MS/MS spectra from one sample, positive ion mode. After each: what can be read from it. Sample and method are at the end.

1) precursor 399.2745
- 55.055	13 C4H7+
- 67.055	21 C5H7+
- 69.070	15 C5H9+
- 79.054	13 C6H7+
- 81.070	100 C6H9+
- 83.086	14 C6H11+
- 85.065	43 C5H9O+
- 91.054	13 C7H7+
- 93.070	25 C7H9+
- 95.086	38 C7H11+
- 99.081	71 C6H11O+
- 105.070	19 C8H9+
- 107.086	21 C8H11+
- 109.101	36 C8H13+
- 119.086	25 C9H11+
- 121.102	22 C9H13+
- 131.086	22 C10H11+
- 133.102	44 C10H13+
- 135.117	23 C10H15+
- 145.101	25 C11H13+
- 147.117	35 C11H15+
- 149.097	21 C10H13O+
- 149.133	18 C11H17+
- 157.101	11 C12H13+
- 159.117	21 C12H15+
- 161.133	15 C12H17+
- 173.133	11 C13H17+
- 175.112	17 C12H15O+
- 177.128	11 C12H17O+
- 185.133	10 C14H17+
- 187.149	12 C14H19+
- 285.222	11 C20H29O+
- 299.237	12 C21H31O+
- 327.232	24 C22H31O2+
- 345.242	16 C22H33O3+
- 381.315	31
Likely formula C22H38O6 ([M+H]+, ion C22H39O6+). Elutes at 4.4 min.

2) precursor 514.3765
- 67.055	47 C5H7+
- 69.070	31 C5H9+
- 79.054	24 C6H7+
- 81.070	100 C6H9+
- 83.086	26 C6H11+
- 85.065	32 C5H9O+
- 85.101	19 C6H13+
- 91.054	18 C7H7+
- 93.070	45 C7H9+
- 95.086	73 C7H11+
- 99.081	49 C6H11O+
- 105.070	27 C8H9+
- 107.086	34 C8H11+
- 109.101	39 C8H13+
- 119.086	37 C9H11+
- 121.101	30 C9H13+
- 131.086	30 C10H11+
- 133.101	32 C10H13+
- 135.081	19 C9H11O+
- 135.117	27 C10H15+
- 145.101	21 C11H13+
- 147.117	25 C11H15+
- 149.096	20 C10H13O+
- 159.117	29 C12H15+
- 161.133	37 C12H17+
- 173.133	19 C13H17+
- 175.112	18 C12H15O+
- 185.133	29 C14H17+
- 187.148	21 C14H19+
- 203.143	27 C14H19O+
- 221.154	41 C14H21O2+
- 223.169	19 C14H23O2+
- 239.165	21 C14H23O3+
- 247.169	19 C16H23O2+
- 313.216	19
- 443.315	20 C28H43O4+
Best formula C28H48O7 as [M+NH4]+; not identified further. Elutes at 4.6 min.

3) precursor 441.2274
- 67.055	20 C5H7+
- 69.070	27 C5H9+
- 81.070	31 C6H9+
- 93.070	26 C7H9+
- 95.049	100 C6H7O+
- 95.086	41 C7H11+
- 97.065	23 C6H9O+
- 99.044	37 C5H7O2+
- 99.081	19 C6H11O+
- 105.070	23 C8H9+
- 107.086	33 C8H11+
- 109.101	25 C8H13+
- 119.086	27 C9H11+
- 121.101	32 C9H13+
- 131.086	18 C10H11+
- 133.102	33 C10H13+
- 135.081	22 C9H11O+
- 145.065	32 C10H9O+
- 145.101	22 C11H13+
- 147.117	31 C11H15+
- 149.096	55 C10H13O+
- 159.081	30 C11H11O+
- 159.117	24 C12H15+
- 161.133	18 C12H17+
- 171.117	17 C13H15+
- 173.097	17 C12H13O+
- 175.112	21 C12H15O+
- 185.097	30 C13H13O+
- 187.112	16 C13H15O+
- 189.128	73 C13H17O+
- 191.071	17 C11H11O3+
- 199.112	23 C14H15O+
- 205.086	17 C12H13O3+
- 405.206	18 C26H29O4+
- 423.216	16 C26H31O5+
- 441.227	36 C26H33O6+ (precursor)
The ion is C26H33O6+. Elutes at 4.4 min.

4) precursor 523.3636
- 55.055	20 C4H7+
- 67.055	19 C5H7+
- 69.070	29 C5H9+
- 71.049	12 C4H7O+
- 81.070	100 C6H9+
- 85.065	26 C5H9O+
- 91.054	12 C7H7+
- 93.070	40 C7H9+
- 95.086	50 C7H11+
- 97.065	14 C6H9O+
- 99.081	57
- 105.070	16 C8H9+
- 107.086	25 C8H11+
- 109.065	13 C7H9O+
- 109.101	39 C8H13+
- 111.044	13
- 119.086	27 C9H11+
- 121.101	23 C9H13+
- 123.117	12 C9H15+
- 131.086	23 C10H11+
- 133.102	28 C10H13+
- 135.081	14 C9H11O+
- 135.117	14 C10H15+
- 137.096	15 C9H13O+
- 143.086	17 C11H11+
- 145.102	21 C11H13+
- 147.117	31 C11H15+
- 149.096	17 C10H13O+
- 157.101	15 C12H13+
- 159.117	31 C12H15+
- 161.133	12 C12H17+
- 171.117	17 C13H15+
- 173.133	14 C13H17+
- 185.133	17 C14H17+
- 219.138	15
- 237.149	16
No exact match. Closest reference: 2alpha,3beta,12alpha,21,24(R),25-Hexahydroxylanost-8-ene, CC(C)(O)C(O)CCC(CO)C1CCC2(C)C3=C(CC(O)C12C)C1(C)CC(O)C(O)C(C)(C)C1CC3 ([M+H]+ 509.3837), shifted by +13.9793 (+O -H2). Ion C30H51O7+, neutral C30H50O7. The link is tentative. Elutes at 4.2 min.

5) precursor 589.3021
- 63.031	2
- 69.070	3
- 81.070	4 C6H9+
- 92.117	3
- 93.070	3
- 95.086	4 C7H11+
- 109.101	4
- 120.081	3
- 123.081	3
- 123.888	3
- 124.076	8 C7H10NO+
- 127.880	3
- 132.081	12 C9H10N+
- 133.102	3
- 134.097	16 C9H12N+
- 135.117	3
- 145.968	3
- 166.050	3
- 166.087	4 C9H12NO2+
- 178.087	4 C10H12NO2+
- 180.102	28 C10H14NO2+
- 209.769	3
- 214.128	3
- 239.155	3
- 257.165	55 C16H21N2O+
- 258.168	7
- 299.139	30 C17H19N2O3+
- 300.143	27 C12H20N4O5+•
- 301.155	9 C17H21N2O3+
- 303.171	8 C17H23N2O3+
- 343.165	10 C19H23N2O4+
- 345.145	100 C18H21N2O5+
- 346.148	19
- 385.798	3
- 424.938	3
- 469.508	3
Likely formula C33H40N4O6 ([M+H]+, ion C33H41N4O6+). Class: Tetrapyrroles and derivatives. Elutes at 4.1 min.
Structure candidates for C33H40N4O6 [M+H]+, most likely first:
  C=CC1=C(C)C(=O)NC1Cc1[nH]c(Cc2[nH]c3c(c2C)C(=O)CC3=C2NC(C(=O)O)C(C)C2CCC(=O)O)c(CC)c1C 0.33
  C=CC1=C(C)C(=O)NC1Cc1[nH]c(Cc2[nH]c3c(c2C)C(=O)CC3=C2NC(CC(=O)O)C(C)C2CC(=O)O)c(CC)c1C 0.08
  CC=C1C(Cc2[nH]c(Cc3[nH]c(CC4=NC(=O)C(CC)=C4C)c(C)c3CCC(=O)O)c(CCC(=O)O)c2C)=NC(=O)C1C 0.06
  something else 0.53

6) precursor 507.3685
- 55.018	26 C3H3O+
- 55.055	23 C4H7+
- 67.055	40 C5H7+
- 69.070	92 C5H9+
- 79.054	35 C6H7+
- 81.070	100 C6H9+
- 85.065	23 C5H9O+
- 93.070	55 C7H9+
- 95.086	84 C7H11+
- 99.081	50 C6H11O+
- 105.070	29 C8H9+
- 107.086	44 C8H11+
- 109.101	37 C8H13+
- 119.086	37 C9H11+
- 121.102	37 C9H13+
- 123.081	18 C8H11O+
- 123.117	23 C9H15+
- 131.086	33 C10H11+
- 133.101	37 C10H13+
- 135.117	27 C10H15+
- 137.097	19 C9H13O+
- 139.112	50 C9H15O+
- 143.086	17 C11H11+
- 145.102	38 C11H13+
- 147.117	27 C11H15+
- 149.096	32 C10H13O+
- 157.102	20 C12H13+
- 159.117	33 C12H15+
- 161.133	40 C12H17+
- 165.091	23 C10H13O2+
- 171.117	18 C13H15+
- 173.133	26 C13H17+
- 175.149	17 C13H19+
- 185.133	31 C14H17+
- 203.143	37 C14H19O+
- 221.154	26 C14H21O2+
The ion is C30H51O6+. Elutes at 4.6 min.

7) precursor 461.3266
- 67.055	4 C5H7+
- 69.070	6 C5H9+
- 79.055	6 C6H7+
- 81.070	14 C6H9+
- 85.065	6 C5H9O+
- 93.070	8 C7H9+
- 95.086	19 C7H11+
- 97.101	4
- 99.081	4 C6H11O+
- 105.070	5 C8H9+
- 107.086	9 C8H11+
- 109.101	20 C8H13+
- 119.086	6 C9H11+
- 121.101	9 C9H13+
- 123.117	7 C9H15+
- 133.102	6 C10H13+
- 135.081	6 C9H11O+
- 135.117	8 C10H15+
- 145.102	5 C11H13+
- 147.118	4 C11H15+
- 149.096	13 C10H13O+
- 149.133	4
- 151.076	100 C9H11O2+
- 152.079	12
- 159.117	4 C12H15+
- 161.133	4
- 165.092	6 C10H13O2+
- 175.112	5 C12H15O+
- 177.091	8 C11H13O2+
- 177.165	4
- 189.128	6 C13H17O+
- 191.107	46 C12H15O2+
- 192.111	7
- 203.107	4
- 205.123	10 C13H17O2+
- 425.305	12 C28H41O3+
Likely formula C28H44O5 ([M+H]+, ion C28H45O5+). Class: Prenol lipids. Elutes at 4.5 min.

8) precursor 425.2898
- 67.055	31 C5H7+
- 69.070	25 C5H9+
- 79.054	26 C6H7+
- 81.070	100 C6H9+
- 83.086	17 C6H11+
- 85.065	35 C5H9O+
- 91.054	19 C7H7+
- 93.070	30 C7H9+
- 95.086	76 C7H11+
- 97.101	18 C7H13+
- 99.081	35 C6H11O+
- 105.070	28 C8H9+
- 107.086	36 C8H11+
- 109.101	54 C8H13+
- 119.086	37 C9H11+
- 121.102	45 C9H13+
- 123.117	16 C9H15+
- 131.086	16 C10H11+
- 133.102	39 C10H13+
- 135.081	17 C9H11O+
- 135.117	20 C10H15+
- 145.102	20 C11H13+
- 147.117	17 C11H15+
- 149.096	86 C10H13O+
- 151.076	26 C9H11O2+
- 159.117	29 C12H15+
- 161.133	22 C12H17+
- 175.148	19 C13H19+
- 189.128	43 C13H17O+
- 191.107	22 C12H15O2+
- 203.144	21 C14H19O+
- 263.164	24 C16H23O3+
- 355.263	18
- 371.259	16 C24H35O3+
- 373.274	18
- 389.269	17 C24H37O4+
Likely formula C24H40O6 ([M+H]+, ion C24H41O6+). Elutes at 4.7 min.
Structure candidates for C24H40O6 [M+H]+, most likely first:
  muqubilone, CC(=O)CCCC(C)(C)C(=O)CCC(C)=CCCC1(C)CCC(C(C)C(=O)O)OO1 0.44
  CCC1C(CCCCCCC2(C)CC(C)(CC(=O)O)OO2)C2C(O)C(O)C=C(C)C12 0.06
  something else 0.50

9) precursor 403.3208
- 67.055	18 C5H7+
- 81.070	41 C6H9+
- 93.070	24 C7H9+
- 95.086	47 C7H11+
- 105.070	22 C8H9+
- 107.086	27 C8H11+
- 109.101	40 C8H13+
- 111.081	17 C7H11O+
- 113.096	21 C7H13O+
- 119.086	24 C9H11+
- 121.102	25 C9H13+
- 129.091	30 C7H13O2+
- 133.102	31 C10H13+
- 135.117	27 C10H15+
- 145.102	44 C11H13+
- 147.117	36 C11H15+
- 159.117	42 C12H15+
- 161.133	28 C12H17+
- 173.133	23 C13H17+
- 175.149	19 C13H19+
- 185.133	19 C14H17+
- 199.149	25 C15H19+
- 201.165	17 C15H21+
- 213.164	24 C16H21+
- 215.180	22 C16H23+
- 227.179	20 C17H23+
- 239.180	20
- 241.196	22 C18H25+
- 253.195	36
- 255.212	17 C19H27+
- 277.217	32 C18H29O2+
- 349.290	18 C26H37+
- 367.300	21 C26H39O+
- 385.310	100 C26H41O2+
- 386.313	31
- 403.322	18 C26H43O3+ (precursor)
The ion is C26H43O3+. Class: Steroids and steroid derivatives. Elutes at 4.2 min.

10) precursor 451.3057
- 67.055	37 C5H7+
- 69.070	25 C5H9+
- 71.050	18 C4H7O+
- 79.054	28 C6H7+
- 81.070	89 C6H9+
- 85.065	45 C5H9O+
- 91.054	21 C7H7+
- 93.070	49 C7H9+
- 95.049	18 C6H7O+
- 95.086	76 C7H11+
- 99.080	38 C6H11O+
- 105.070	41 C8H9+
- 107.050	23 C7H7O+
- 107.086	47 C8H11+
- 109.065	24 C7H9O+
- 109.101	100 C8H13+
- 119.086	49 C9H11+
- 121.065	19 C8H9O+
- 121.102	32 C9H13+
- 123.081	19 C8H11O+
- 131.086	25 C10H11+
- 133.101	52 C10H13+
- 135.117	43 C10H15+
- 137.097	26 C9H13O+
- 143.086	19 C11H11+
- 145.101	39 C11H13+
- 147.117	24 C11H15+
- 149.097	24 C10H13O+
- 159.117	43 C12H15+
- 161.133	20 C12H17+
- 173.133	19 C13H17+
- 175.112	27 C12H15O+
- 177.128	26 C12H17O+
- 185.133	28 C14H17+
- 221.154	38 C14H21O2+
- 415.285	19 C26H39O4+
The ion is C26H43O6+. Elutes at 4.2 min.

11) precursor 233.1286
- 146.097	1 C10H12N+
- 150.092	4 C9H12NO+
- 162.079	1
- 163.087	3 C9H11N2O+
- 163.123	1 C10H15N2+
- 164.107	2 C10H14NO+
- 173.108	1 C11H13N2+
- 174.092	4 C11H12NO+
- 190.110	3 C11H14N2O+•
- 191.118	19 C11H15N2O+
- 192.102	7 C11H14NO2+
- 192.122	2
- 193.106	1
- 205.134	1
- 215.118	2 C13H15N2O+
- 233.129	100 C13H17N2O2+ (precursor)
The ion is C13H17N2O2+. Elutes at 4.4 min.

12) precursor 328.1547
- 67.055	6 C5H7+
- 69.070	29 C5H9+
- 71.086	5 C5H11+
- 81.070	11 C6H9+
- 84.081	10 C5H10N+
- 86.097	35 C5H12N+
- 93.070	8 C7H9+
- 95.086	15 C7H11+
- 99.080	6 C6H11O+
- 107.086	5 C8H11+
- 109.101	9 C8H13+
- 112.076	100 C6H10NO+
- 113.079	6
- 121.101	6 C9H13+
- 123.117	5 C9H15+
- 133.101	6 C10H13+
- 135.117	6 C10H15+
- 147.044	6 C9H7O2+
- 147.117	5 C11H15+
- 151.112	7 C10H15O+
- 157.065	13 C11H9O+
- 164.107	6 C10H14NO+
- 175.039	13 C10H7O3+
- 185.060	35 C12H9O2+
- 201.055	32 C12H9O3+
- 206.118	7 C12H16NO2+
- 213.055	13 C13H9O3+
- 215.071	28 C13H11O3+
- 216.074	5
- 243.065	62 C14H11O4+
- 244.069	8
- 264.873	8
- 275.201	7
- 277.216	5
- 293.211	10
- 328.154	14 C19H22NO4+ (precursor)
Likely formula C19H21NO4 ([M+H]+, ion C19H22NO4+). Class: Benzodioxoles. Elutes at 4.6 min.

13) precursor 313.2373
- 57.070	19 C4H9+
- 67.055	87 C5H7+
- 69.070	25 C5H9+
- 71.086	35 C5H11+
- 81.070	59 C6H9+
- 83.086	24 C6H11+
- 85.101	45 C6H13+
- 91.054	21 C7H7+
- 93.070	43 C7H9+
- 95.086	56 C7H11+
- 97.101	34 C7H13+
- 99.081	33 C6H11O+
- 107.086	35 C8H11+
- 109.101	100 C8H13+
- 110.105	15
- 111.081	15 C7H11O+
- 113.096	35 C7H13O+
- 119.086	27 C9H11+
- 121.102	34 C9H13+
- 125.096	35 C8H13O+
- 133.102	24 C10H13+
- 135.117	33 C10H15+
- 141.128	56
- 147.117	20 C11H15+
- 151.112	19 C10H15O+
- 155.107	61 C9H15O2+
- 161.133	14 C12H17+
- 165.128	19 C11H17O+
- 169.122	32 C10H17O2+
- 173.118	71
- 189.113	29 C9H17O4+
- 259.206	20 C18H27O+
- 277.217	89 C18H29O2+
- 278.220	17
- 295.227	93 C18H31O3+
- 296.231	17
Level 3: related to FA 18:2;O, with +O (+15.9949 Da). Formula C18H32O4, [M+H]+. The scaffold is a hypothesis. Elutes at 4.2 min.

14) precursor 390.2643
- 57.070	11 C4H9+
- 67.055	3
- 69.070	2
- 71.086	15 C5H11+
- 72.081	4
- 74.097	4
- 81.070	6 C6H9+
- 93.070	3
- 95.086	6 C7H11+
- 105.070	3
- 107.086	4
- 109.101	6 C8H13+
- 119.086	2
- 121.102	6 C9H13+
- 123.044	11 C7H7O2+
- 131.086	3
- 133.102	4
- 135.117	5 C10H15+
- 147.117	4 C11H15+
- 149.024	100 C8H5O3+
- 149.060	3
- 149.097	5 C10H13O+
- 150.027	3
- 161.133	3
- 163.075	4 C10H11O2+
- 167.034	10 C8H7O4+
- 175.112	2
- 189.128	8 C13H17O+
- 213.164	2
- 250.217	5 C16H28NO+
- 299.164	3
- 309.258	4
- 355.264	6
- 372.253	7 C23H34NO3+
- 373.256	2
- 374.270	7
The ion is C23H36NO4+. Elutes at 4.3 min.

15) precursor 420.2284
- 124.076	3
- 130.065	30 C9H8N+
- 131.069	3
- 164.071	2
- 166.086	61 C9H12NO2+
- 167.090	6
- 168.102	1
- 180.102	20 C10H14NO2+
- 181.106	2
- 277.133	1
- 280.121	1
- 291.171	11 C16H23N2O3+
- 292.174	2
- 295.144	100 C18H19N2O2+
- 296.148	20
- 303.170	7 C17H23N2O3+
- 304.174	1
Ion formula probably C25H30N3O3+. Elutes at 4.2 min.

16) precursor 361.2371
- 67.055	53 C5H7+
- 69.070	25 C5H9+
- 71.086	34 C5H11+
- 81.070	69 C6H9+
- 83.086	30 C6H11+
- 93.070	53 C7H9+
- 95.086	57 C7H11+
- 97.101	31 C7H13+
- 99.081	40 C6H11O+
- 105.070	28 C8H9+
- 107.086	54 C8H11+
- 109.101	69 C8H13+
- 119.086	22 C9H11+
- 121.101	32 C9H13+
- 125.097	48 C8H13O+
- 133.102	37 C10H13+
- 135.117	42 C10H15+
- 145.102	24 C11H13+
- 147.117	55 C11H15+
- 149.133	73 C11H17+
- 155.107	24 C9H15O2+
- 159.117	47 C12H15+
- 161.133	34 C12H17+
- 173.118	22 C9H17O3+
- 177.127	26 C12H17O+
- 187.133	27 C10H19O3+
- 195.139	100 C12H19O2+
- 203.128	45 C10H19O4+
- 203.180	83 C15H23+
- 227.164	44 C13H23O3+
- 236.165	31
- 277.216	68 C18H29O2+
- 309.243	22
- 315.232	33 C21H31O2+
- 343.227	22 C22H31O3+
- 361.237	23 C22H33O4+ (precursor)
The ion is C22H33O4+. Elutes at 4.4 min.

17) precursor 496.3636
- 69.070	16 C5H9+
- 81.070	36 C6H9+
- 93.070	16 C7H9+
- 95.086	32 C7H11+
- 99.081	17 C6H11O+
- 105.070	14 C8H9+
- 107.086	100 C8H11+
- 109.101	28 C8H13+
- 119.086	17 C9H11+
- 121.102	18 C9H13+
- 125.097	25 C8H13O+
- 133.101	15 C10H13+
- 135.081	16 C9H11O+
- 135.117	16 C10H15+
- 145.102	25 C11H13+
- 147.117	19 C11H15+
- 149.096	22 C10H13O+
- 151.076	14 C9H11O2+
- 151.112	23 C10H15O+
- 153.091	40 C9H13O2+
- 159.117	22 C12H15+
- 161.133	16 C12H17+
- 171.102	21 C9H15O3+
- 185.133	15 C14H17+
- 189.128	13 C13H17O+
- 213.164	14 C16H21+
- 253.195	38 C19H25+
- 255.211	91 C19H27+
- 256.214	18
- 271.206	26 C19H27O+
- 273.222	25 C19H29O+
- 293.212	27 C18H29O3+
- 407.295	13 C28H39O2+
- 425.306	58 C28H41O3+
- 426.309	20
- 443.315	34 C28H43O4+
The ion is C28H50NO6+. Class: Steroids and steroid derivatives. Elutes at 4.4 min.

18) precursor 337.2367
- 55.055	6 C4H7+
- 81.070	16 C6H9+
- 93.070	16 C7H9+
- 95.086	27 C7H11+
- 97.101	7 C7H13+
- 107.086	12 C8H11+
- 109.102	10 C8H13+
- 119.086	9 C9H11+
- 121.102	14 C9H13+
- 125.096	12 C8H13O+
- 131.086	7 C10H11+
- 133.102	10 C10H13+
- 135.117	6 C10H15+
- 137.096	7 C9H13O+
- 149.096	14 C10H13O+
- 159.117	8 C12H15+
- 163.112	10 C11H15O+
- 164.084	7
- 165.091	100 C10H13O2+
- 166.095	9
- 176.083	6
- 177.091	7 C11H13O2+
- 185.133	6 C14H17+
- 189.091	7
- 189.128	9 C13H17O+
- 203.107	19
- 205.123	6 C13H17O2+
- 283.170	14
- 283.206	7 C20H27O+
- 301.180	23
- 301.216	16 C20H29O2+
- 302.184	6
- 319.191	17
- 319.228	6 C20H31O3+
- 320.198	29
- 337.236	16 C20H33O4+ (precursor)
Likely formula C20H32O4 ([M+H]+, ion C20H33O4+). Elutes at 4.3 min.

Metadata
Source: Homo sapiens
Acquired on: Q Exactive
Study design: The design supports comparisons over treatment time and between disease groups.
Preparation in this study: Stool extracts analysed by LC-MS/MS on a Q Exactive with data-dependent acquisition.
Material: feces
Time: week 2
Clinical group: ulcerative colitis
Study: Untargeted Metabolomics Samples UCSD
